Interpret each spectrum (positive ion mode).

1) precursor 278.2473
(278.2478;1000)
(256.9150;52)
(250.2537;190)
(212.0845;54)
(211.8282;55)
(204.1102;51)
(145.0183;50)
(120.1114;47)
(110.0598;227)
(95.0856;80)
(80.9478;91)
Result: The ion is C18H32NO+. Estimated probability 0.91. Retention time: 442 s.
Possible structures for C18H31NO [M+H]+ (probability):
4-dodecoxyaniline, CCCCCCCCCCCCOc1ccc(N)cc1 (16%)
5-tridecyl-1H-pyrrole-2-carbaldehyde, CCCCCCCCCCCCCc1ccc(C=O)[nH]1 (6%)
4-tridecyl-1H-pyrrole-2-carbaldehyde, CCCCCCCCCCCCCc1c[nH]c(C=O)c1 (4%)
other (74%)
Fragment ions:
95.0856: C7H11+
110.0598: C6H8NO+
250.2537: C17H32N+ (loss of CO)
278.2478: C18H32NO+ (precursor)

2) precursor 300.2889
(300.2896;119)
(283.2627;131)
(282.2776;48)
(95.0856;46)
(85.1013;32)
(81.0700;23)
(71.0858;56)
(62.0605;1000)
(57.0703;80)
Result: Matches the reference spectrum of Palmitoylethanolamide. Formula C18H37NO2, ion [M+H]+, structure C(CCCCCCCCCCCC)CCC(=O)NCCO. Chain, branch and double-bond positions are not determined. Class: Carboximidic acids and derivatives. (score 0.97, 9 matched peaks). Retention time: 435 s.
Fragment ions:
57.0703: C4H9+
62.0605: C2H8NO+
71.0858: C5H11+
81.0700: C6H9+
85.1013: C6H13+
95.0856: C7H11+
283.2627: C18H35O2+ (loss of NH3)
300.2896: C18H38NO2+ (precursor)

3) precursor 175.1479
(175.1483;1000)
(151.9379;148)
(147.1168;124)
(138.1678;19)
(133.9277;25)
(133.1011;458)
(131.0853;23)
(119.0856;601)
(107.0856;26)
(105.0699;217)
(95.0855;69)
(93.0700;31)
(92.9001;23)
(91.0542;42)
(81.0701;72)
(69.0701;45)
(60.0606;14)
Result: The ion is C13H19+. Estimated probability 1.00. Retention time: 436 s.
Fragment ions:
69.0701: C5H9+
81.0701: C6H9+ (loss of C7H10)
91.0542: C7H7+ (loss of C6H12)
93.0700: C7H9+ (loss of C6H10)
95.0855: C7H11+ (loss of C6H8)
105.0699: C8H9+ (loss of C5H10)
107.0856: C8H11+ (loss of C5H8)
119.0856: C9H11+ (loss of C4H8)
133.1011: C10H13+ (loss of C3H6)
147.1168: C11H15+ (loss of C2H4)
175.1483: C13H19+ (precursor)

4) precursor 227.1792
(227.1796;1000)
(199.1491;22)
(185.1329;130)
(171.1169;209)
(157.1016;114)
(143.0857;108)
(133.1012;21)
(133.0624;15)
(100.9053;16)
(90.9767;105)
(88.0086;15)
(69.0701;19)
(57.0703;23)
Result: The ion is C17H23+. Estimated probability 1.00. Retention time: 435 s.
Fragment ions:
57.0703: C4H9+
69.0701: C5H9+
133.1012: C10H13+ (loss of C7H10)
143.0857: C11H11+ (loss of C6H12)
157.1016: C12H13+ (loss of C5H10)
171.1169: C13H15+ (loss of C4H8)
185.1329: C14H17+ (loss of C3H6)
199.1491: C15H19+ (loss of C2H4)
227.1796: C17H23+ (precursor)

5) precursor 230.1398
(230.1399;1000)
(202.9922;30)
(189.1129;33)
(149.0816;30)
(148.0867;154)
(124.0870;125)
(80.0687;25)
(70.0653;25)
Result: The ion is C12H16N5+. Class: Diazines. Estimated probability 1.00. Retention time: 447 s.
Fragment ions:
70.0653: C4H8N+
124.0870: C6H10N3+
148.0867: C8H10N3+ (loss of C4H6N2)
149.0816: C7H9N4+ (loss of C5H7N)
189.1129: C10H13N4+ (loss of C2H3N)
230.1399: C12H16N5+ (precursor)

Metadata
Organism: Mus musculus
Acquired on: Q Exactive
This injection: method: C18 reverse phase, positive mode, Q Exactive; strain: C57BL/6N; material: feces; time: day 48; treatment: heat-killed Mycobacterium vaccae immunization (vs vehicle); latitude and longitude as deposited: 40.10 N, 107.25 W; setting: chronic disruption of rhythms; social defeat: SHC
Study: ONR Primary - Stool
